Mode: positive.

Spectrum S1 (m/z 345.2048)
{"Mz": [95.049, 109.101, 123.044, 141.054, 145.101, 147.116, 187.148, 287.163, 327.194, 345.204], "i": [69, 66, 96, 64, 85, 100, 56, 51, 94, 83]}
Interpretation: Ion formula C21H29O4+; adduct and structure open. Confidence 1.00. Observed at 339 s.
Fragment ions: 95.049 = C6H7O+; 109.101 = C8H13+; 123.044 = C7H7O2+; 141.054 = C7H9O3+; 145.101 = C11H13+; 147.116 = C11H15+; 187.148 = C14H19+; 287.163 = C18H23O3+; 327.194 = C21H27O3+; 345.204 = C21H29O4+ precursor

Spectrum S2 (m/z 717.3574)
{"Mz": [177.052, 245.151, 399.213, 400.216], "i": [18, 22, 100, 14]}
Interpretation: No annotation. Observed at 341 s.

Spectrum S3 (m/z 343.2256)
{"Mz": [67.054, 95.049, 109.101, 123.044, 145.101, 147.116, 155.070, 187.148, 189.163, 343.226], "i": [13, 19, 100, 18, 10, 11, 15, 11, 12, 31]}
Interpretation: Ion formula C22H31O3+; adduct and structure open. Likely class: Prenol lipids. Confidence 1.00. Observed at 341 s.
Fragment ions: 67.054 = C5H7+; 95.049 = C6H7O+; 109.101 = C8H13+; 123.044 = C7H7O2+; 145.101 = C11H13+; 147.116 = C11H15+; 155.070 = C8H11O3+; 187.148 = C14H19+; 189.163 = C14H21+; 343.226 = C22H31O3+ precursor

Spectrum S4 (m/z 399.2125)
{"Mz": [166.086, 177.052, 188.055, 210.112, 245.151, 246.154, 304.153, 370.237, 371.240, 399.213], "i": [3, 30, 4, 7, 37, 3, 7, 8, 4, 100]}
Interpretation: Likely formula C22H32O5 ([M+Na]+, ion C22H32NaO5+). Confidence 0.95. Observed at 341 s.
Fragment ions: 177.052 = C8H10NaO3+; 245.151 = C14H22NaO2+; 399.213 = C22H32NaO5+ precursor

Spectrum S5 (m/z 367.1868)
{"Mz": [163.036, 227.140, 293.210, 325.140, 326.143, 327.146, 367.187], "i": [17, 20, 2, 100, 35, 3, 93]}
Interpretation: Likely formula C21H28O4 ([M+Na]+, ion C21H28NaO4+). Confidence 0.98. Observed at 342 s.
Fragment ions: 163.036 = C7H8NaO3+; 227.140 = C14H20NaO+; 325.140 = C18H22NaO4+; 367.187 = C21H28NaO4+ precursor
Possible structures for C21H28O4 [M+Na]+ (probability): 14% CC1CC(=O)C2=C(O1)OC1(C)CCC3C(C)(C)C=CC(=O)C3(C)C1C2; 5% CC1CC2=C(CC3C(C)(CCC4C(C)(C)C=CC(=O)C43C)O2)C(=O)O1; 4% CC(C=O)=CCCC(C)C1=CCC2(C)OC3=C(CC12)C(=O)CCC3O; 77% other

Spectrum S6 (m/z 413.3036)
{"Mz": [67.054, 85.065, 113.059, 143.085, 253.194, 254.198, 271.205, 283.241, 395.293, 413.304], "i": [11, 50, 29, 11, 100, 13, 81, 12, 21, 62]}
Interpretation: Ion formula C27H41O3+; adduct and structure open. Likely class: Steroids and steroid derivatives. May be an in-source fragment. Confidence 0.99. Observed at 342 s.
Fragment ions: 67.054 = C5H7+; 85.065 = C5H9O+; 113.059 = C6H9O2+; 143.085 = C11H11+; 253.194 = C19H25+; 271.205 = C19H27O+; 283.241 = C21H31+; 395.293 = C27H39O2+; 413.304 = C27H41O3+ precursor

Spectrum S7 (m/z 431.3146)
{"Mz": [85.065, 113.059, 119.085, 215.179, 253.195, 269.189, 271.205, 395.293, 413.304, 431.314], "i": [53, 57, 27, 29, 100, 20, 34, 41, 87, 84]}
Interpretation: Ion formula probably C27H43O4+. Likely class: Steroids and steroid derivatives. Confidence 0.81. Observed at 342 s.
Fragment ions: 85.065 = C5H9O+; 113.059 = C6H9O2+; 119.085 = C9H11+; 215.179 = C16H23+; 253.195 = C19H25+; 269.189 = C19H25O+; 271.205 = C19H27O+; 395.293 = C27H39O2+; 413.304 = C27H41O3+; 431.314 = C27H43O4+ precursor

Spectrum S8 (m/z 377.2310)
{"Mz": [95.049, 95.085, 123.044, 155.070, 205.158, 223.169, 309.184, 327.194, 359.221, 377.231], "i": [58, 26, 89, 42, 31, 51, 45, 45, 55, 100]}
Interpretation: Ion formula C22H33O5+; adduct and structure open. Likely class: Prenol lipids. Confidence 1.00. Observed at 342 s.
Fragment ions: 95.049 = C6H7O+; 95.085 = C7H11+; 123.044 = C7H7O2+; 155.070 = C8H11O3+; 205.158 = C14H21O+; 223.169 = C14H23O2+; 309.184 = C21H25O2+; 327.194 = C21H27O3+; 359.221 = C22H31O4+; 377.231 = C22H33O5+ precursor

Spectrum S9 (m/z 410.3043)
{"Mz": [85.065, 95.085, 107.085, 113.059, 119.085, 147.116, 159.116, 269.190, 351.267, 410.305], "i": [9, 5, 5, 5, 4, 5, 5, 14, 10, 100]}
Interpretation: Ion formula C27H40NO2+; adduct and structure open. Confidence 0.93. Observed at 342 s.
Fragment ions: 85.065 = C5H9O+; 95.085 = C7H11+; 107.085 = C8H11+; 113.059 = C6H9O2+; 119.085 = C9H11+; 147.116 = C11H15+; 159.116 = C12H15+; 269.190 = C19H25O+; 351.267 = C25H35O+; 410.305 = C27H40NO2+ precursor

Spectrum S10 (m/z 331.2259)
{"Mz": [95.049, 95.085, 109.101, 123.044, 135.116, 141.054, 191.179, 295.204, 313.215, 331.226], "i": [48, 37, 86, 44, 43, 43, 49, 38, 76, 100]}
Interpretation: Ion formula C21H31O3+; adduct and structure open. Confidence 1.00. Observed at 343 s.
Fragment ions: 95.049 = C6H7O+; 95.085 = C7H11+; 109.101 = C8H13+; 123.044 = C7H7O2+; 135.116 = C10H15+; 141.054 = C7H9O3+; 191.179 = C14H23+; 295.204 = C21H27O+; 313.215 = C21H29O2+; 331.226 = C21H31O3+ precursor

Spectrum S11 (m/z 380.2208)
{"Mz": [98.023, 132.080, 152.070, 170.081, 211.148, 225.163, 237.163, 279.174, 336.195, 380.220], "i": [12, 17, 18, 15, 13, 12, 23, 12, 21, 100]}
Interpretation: Ion formula C24H30NO3+; adduct and structure open. Confidence 0.97. Observed at 343 s.
Fragment ions: 98.023 = C4H4NO2+; 132.080 = C9H10N+; 152.070 = C8H10NO2+; 170.081 = C8H12NO3+; 211.148 = C16H19+; 225.163 = C17H21+; 237.163 = C18H21+; 279.174 = C20H23O+; 336.195 = C22H26NO2+; 380.220 = C24H30NO3+ precursor

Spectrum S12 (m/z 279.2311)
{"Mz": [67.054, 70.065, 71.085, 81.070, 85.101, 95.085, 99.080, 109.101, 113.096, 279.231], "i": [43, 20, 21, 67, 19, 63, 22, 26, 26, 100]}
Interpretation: Lipid FA 18:2;O (C18H32O3, [M+H-H2O]+), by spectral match. (fatty acid). Observed at 344 s.
Fragment ions: 67.054 = C5H7+; 71.085 = C5H11+; 81.070 = C6H9+; 85.101 = C6H13+; 95.085 = C7H11+; 99.080 = C6H11O+; 109.101 = C8H13+; 113.096 = C7H13O+; 279.231 = C18H31O2+ precursor

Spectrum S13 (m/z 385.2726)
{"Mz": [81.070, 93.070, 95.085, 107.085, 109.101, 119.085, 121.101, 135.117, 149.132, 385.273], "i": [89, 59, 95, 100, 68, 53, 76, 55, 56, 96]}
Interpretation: C25H38O4, seen as [M+H-H2O]+. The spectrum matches terpestacin, CC1=CCC2(C)C(=O)C(O)=C(C(C)CO)C2CC=C(C)C(O)CCC(C)=CCC1 (MSI level 2). Compound class: Organic oxygen compounds > Organooxygen compounds. Observed at 345 s.
Fragment ions: 81.070 = C6H9+; 93.070 = C7H9+; 95.085 = C7H11+; 107.085 = C8H11+; 109.101 = C8H13+; 119.085 = C9H11+; 121.101 = C9H13+; 135.117 = C10H15+; 149.132 = C11H17+; 385.273 = C25H37O3+ precursor

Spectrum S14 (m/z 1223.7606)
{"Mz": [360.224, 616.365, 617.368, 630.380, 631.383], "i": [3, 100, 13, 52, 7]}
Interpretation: Not annotated. Observed at 345 s.

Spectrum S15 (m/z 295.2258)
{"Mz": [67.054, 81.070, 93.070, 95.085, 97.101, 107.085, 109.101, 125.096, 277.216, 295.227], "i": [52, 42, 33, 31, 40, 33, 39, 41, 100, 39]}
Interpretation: Ion formula C18H31O3+; adduct and structure open. Confidence 1.00. Observed at 348 s.
Fragment ions: 67.054 = C5H7+; 81.070 = C6H9+; 93.070 = C7H9+; 95.085 = C7H11+; 97.101 = C7H13+; 107.085 = C8H11+; 109.101 = C8H13+; 125.096 = C8H13O+; 277.216 = C18H29O2+; 295.227 = C18H31O3+ precursor

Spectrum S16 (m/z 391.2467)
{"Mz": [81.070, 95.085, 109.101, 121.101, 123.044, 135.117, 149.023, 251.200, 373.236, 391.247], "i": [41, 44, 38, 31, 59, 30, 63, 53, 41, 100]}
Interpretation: Ion formula C23H35O5+; adduct and structure open. Likely class: Prenol lipids. Confidence 1.00. Observed at 348 s.
Fragment ions: 81.070 = C6H9+; 95.085 = C7H11+; 109.101 = C8H13+; 121.101 = C9H13+; 123.044 = C7H7O2+; 135.117 = C10H15+; 149.023 = C8H5O3+; 251.200 = C16H27O2+; 373.236 = C23H33O4+; 391.247 = C23H35O5+ precursor

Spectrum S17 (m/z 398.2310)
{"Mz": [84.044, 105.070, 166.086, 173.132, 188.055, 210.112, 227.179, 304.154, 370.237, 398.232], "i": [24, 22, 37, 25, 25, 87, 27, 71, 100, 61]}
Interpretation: Likely formula C24H31NO4 ([M+H]+, ion C24H32NO4+). Confidence 0.96. Observed at 348 s.
Fragment ions: 84.044 = C4H6NO+; 105.070 = C8H9+; 166.086 = C9H12NO2+; 173.132 = C13H17+; 210.112 = C11H16NO3+; 227.179 = C17H23+; 304.154 = C17H22NO4+; 370.237 = C23H32NO3+; 398.232 = C24H32NO4+ precursor
Possible structures for C24H31NO4 [M+H]+ (probability): 10% Altercrasin E, CC=CC1C=C2C=CC3CC(C)CCC3C2(C)C(=O)C12C(=O)NC(C(C)O)C2=O; 10% CC=CC=CC1C=CC2CC(C)C=CC2C1(C)C(O)=C1C(=O)NC(C(C)O)C1=O (in silico); 80% other

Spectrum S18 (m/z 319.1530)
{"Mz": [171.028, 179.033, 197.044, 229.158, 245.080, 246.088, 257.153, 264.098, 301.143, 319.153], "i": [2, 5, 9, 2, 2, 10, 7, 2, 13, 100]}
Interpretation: Likely formula C18H22O5 ([M+H]+, ion C18H23O5+). Confidence 0.94. Observed at 349 s.
Fragment ions: 171.028 = C7H7O5+; 179.033 = C9H7O4+; 197.044 = C9H9O5+; 229.158 = C16H21O+; 245.080 = C14H13O4+; 246.088 = C14H14O4+•; 257.153 = C17H21O2+; 264.098 = C14H16O5+•; 301.143 = C18H21O4+; 319.153 = C18H23O5+ precursor

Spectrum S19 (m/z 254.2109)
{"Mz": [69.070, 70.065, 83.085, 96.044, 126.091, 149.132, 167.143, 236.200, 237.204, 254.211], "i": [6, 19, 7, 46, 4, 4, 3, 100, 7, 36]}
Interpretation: Ion formula C15H28NO2+; adduct and structure open. Confidence 1.00. Observed at 350 s.
Fragment ions: 69.070 = C5H9+; 70.065 = C4H8N+; 83.085 = C6H11+; 96.044 = C5H6NO+; 236.200 = C15H26NO+; 254.211 = C15H28NO2+ precursor

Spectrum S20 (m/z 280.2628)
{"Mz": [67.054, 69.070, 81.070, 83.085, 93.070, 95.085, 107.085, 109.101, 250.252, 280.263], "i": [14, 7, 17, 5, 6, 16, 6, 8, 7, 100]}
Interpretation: Ion formula C18H34NO+; adduct and structure open. Confidence 0.99. Observed at 350 s.
Fragment ions: 67.054 = C5H7+; 69.070 = C5H9+; 81.070 = C6H9+; 83.085 = C6H11+; 93.070 = C7H9+; 95.085 = C7H11+; 107.085 = C8H11+; 109.101 = C8H13+; 250.252 = C17H32N+; 280.263 = C18H34NO+ precursor

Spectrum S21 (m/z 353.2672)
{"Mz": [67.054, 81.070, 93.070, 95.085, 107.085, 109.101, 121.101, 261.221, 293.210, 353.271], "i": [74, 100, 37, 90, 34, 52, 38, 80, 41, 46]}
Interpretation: Lipid MG 18:3 (C21H36O4, [M+H]+); chains and positions are not fixed. Confidence 0.92. Observed at 351 s.
Fragment ions: 67.054 = C5H7+; 81.070 = C6H9+; 93.070 = C7H9+; 95.085 = C7H11+; 107.085 = C8H11+; 109.101 = C8H13+; 121.101 = C9H13+; 261.221 = C18H29O+; 293.210 = C18H29O3+; 353.271 = C21H37O4+ precursor

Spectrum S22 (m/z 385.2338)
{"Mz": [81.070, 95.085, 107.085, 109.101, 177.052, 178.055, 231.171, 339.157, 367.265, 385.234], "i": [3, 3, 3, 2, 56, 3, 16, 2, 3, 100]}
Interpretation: Likely formula C22H34O4 ([M+Na]+, ion C22H34NaO4+). Likely class: Prenol lipids. Confidence 0.98. Observed at 351 s.
Fragment ions: 81.070 = C6H9+; 95.085 = C7H11+; 107.085 = C8H11+; 109.101 = C8H13+; 177.052 = C8H10NaO3+; 231.171 = C14H24NaO+; 385.234 = C22H34NaO4+ precursor

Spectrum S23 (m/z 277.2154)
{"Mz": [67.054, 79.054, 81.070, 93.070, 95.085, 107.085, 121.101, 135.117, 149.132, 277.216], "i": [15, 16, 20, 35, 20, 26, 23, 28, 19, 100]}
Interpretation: Ion formula C18H29O2+; adduct and structure open. Confidence 1.00. Observed at 352 s.
Fragment ions: 67.054 = C5H7+; 79.054 = C6H7+; 81.070 = C6H9+; 93.070 = C7H9+; 95.085 = C7H11+; 107.085 = C8H11+; 121.101 = C9H13+; 135.117 = C10H15+; 149.132 = C11H17+; 277.216 = C18H29O2+ precursor

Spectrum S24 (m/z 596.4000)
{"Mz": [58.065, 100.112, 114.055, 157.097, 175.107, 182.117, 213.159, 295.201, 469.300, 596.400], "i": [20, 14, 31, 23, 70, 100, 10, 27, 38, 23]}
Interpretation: Likely formula C30H53N5O7 ([M+H]+, ion C30H54N5O7+). Likely class: Peptidomimetics. Confidence 0.99. Observed at 352 s.
Fragment ions: 58.065 = C3H8N+; 100.112 = C6H14N+; 114.055 = C5H8NO2+; 157.097 = C7H13N2O2+; 175.107 = C7H15N2O3+; 182.117 = C10H16NO2+; 213.159 = C11H21N2O2+; 295.201 = C16H27N2O3+; 469.300 = C23H41N4O6+; 596.400 = C30H54N5O7+ precursor

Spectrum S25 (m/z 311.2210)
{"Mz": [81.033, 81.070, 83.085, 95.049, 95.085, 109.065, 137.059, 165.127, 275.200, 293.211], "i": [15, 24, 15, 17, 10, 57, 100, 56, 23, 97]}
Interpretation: Ion formula C18H31O4+; adduct and structure open. Confidence 1.00. Observed at 354 s.
Fragment ions: 81.033 = C5H5O+; 81.070 = C6H9+; 83.085 = C6H11+; 95.049 = C6H7O+; 95.085 = C7H11+; 109.065 = C7H9O+; 137.059 = C8H9O2+; 165.127 = C11H17O+; 275.200 = C18H27O2+; 293.211 = C18H29O3+

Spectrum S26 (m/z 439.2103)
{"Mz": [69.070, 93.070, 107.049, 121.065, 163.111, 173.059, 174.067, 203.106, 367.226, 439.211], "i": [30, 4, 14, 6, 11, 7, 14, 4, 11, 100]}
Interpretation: Ion formula C26H31O6+; adduct and structure open. Confidence 0.97. Observed at 355 s.
Fragment ions: 69.070 = C5H9+; 93.070 = C7H9+; 107.049 = C7H7O+; 121.065 = C8H9O+; 163.111 = C11H15O+; 173.059 = C11H9O2+; 174.067 = C11H10O2+•; 203.106 = C13H15O2+; 367.226 = C24H31O3+; 439.211 = C26H31O6+ precursor

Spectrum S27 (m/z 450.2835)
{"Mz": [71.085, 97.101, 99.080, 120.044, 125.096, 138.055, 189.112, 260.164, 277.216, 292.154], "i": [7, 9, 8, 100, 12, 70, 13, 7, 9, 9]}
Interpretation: Likely formula C25H39NO6 ([M+H]+, ion C25H40NO6+). Confidence 0.95. Observed at 355 s.
Fragment ions: 71.085 = C5H11+; 97.101 = C7H13+; 99.080 = C6H11O+; 120.044 = C7H6NO+; 125.096 = C8H13O+; 138.055 = C7H8NO2+; 189.112 = C9H17O4+; 260.164 = C16H22NO2+; 277.216 = C18H29O2+; 292.154 = C16H22NO4+

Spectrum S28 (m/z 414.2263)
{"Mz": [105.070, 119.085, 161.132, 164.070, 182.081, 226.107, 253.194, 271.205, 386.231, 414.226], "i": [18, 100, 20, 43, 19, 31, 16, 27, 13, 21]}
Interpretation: Ion formula C24H32NO5+; adduct and structure open. Confidence 0.98. Observed at 355 s.
Fragment ions: 105.070 = C8H9+; 119.085 = C9H11+; 161.132 = C12H17+; 164.070 = C9H10NO2+; 182.081 = C9H12NO3+; 226.107 = C11H16NO4+; 253.194 = C19H25+; 271.205 = C19H27O+; 386.231 = C23H32NO4+; 414.226 = C24H32NO5+ precursor

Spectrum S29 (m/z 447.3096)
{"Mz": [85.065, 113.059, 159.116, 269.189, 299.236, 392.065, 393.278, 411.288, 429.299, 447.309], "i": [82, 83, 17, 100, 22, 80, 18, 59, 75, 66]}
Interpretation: Ion formula C27H43O5+; adduct and structure open. Likely class: Steroids and steroid derivatives. Confidence 1.00. Observed at 356 s.
Fragment ions: 85.065 = C5H9O+; 113.059 = C6H9O2+; 159.116 = C12H15+; 269.189 = C19H25O+; 299.236 = C21H31O+; 393.278 = C27H37O2+; 411.288 = C27H39O3+; 429.299 = C27H41O4+; 447.309 = C27H43O5+ precursor

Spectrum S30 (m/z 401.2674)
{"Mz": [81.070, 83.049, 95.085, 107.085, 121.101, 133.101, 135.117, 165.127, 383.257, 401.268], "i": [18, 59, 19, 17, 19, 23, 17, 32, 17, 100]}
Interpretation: Likely formula C25H36O4 ([M+H]+, ion C25H37O4+). Likely class: Prenol lipids. Confidence 0.73. Observed at 356 s.
Fragment ions: 81.070 = C6H9+; 83.049 = C5H7O+; 95.085 = C7H11+; 107.085 = C8H11+; 121.101 = C9H13+; 133.101 = C10H13+; 135.117 = C10H15+; 165.127 = C11H17O+; 383.257 = C25H35O3+; 401.268 = C25H37O4+ precursor

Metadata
MS platform: Q Exactive
Run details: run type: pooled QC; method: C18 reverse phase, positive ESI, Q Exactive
Dataset: Chemical and Genetic Fungal Diversity
Keywords: LCMS, ALTERNARIA
MassIVE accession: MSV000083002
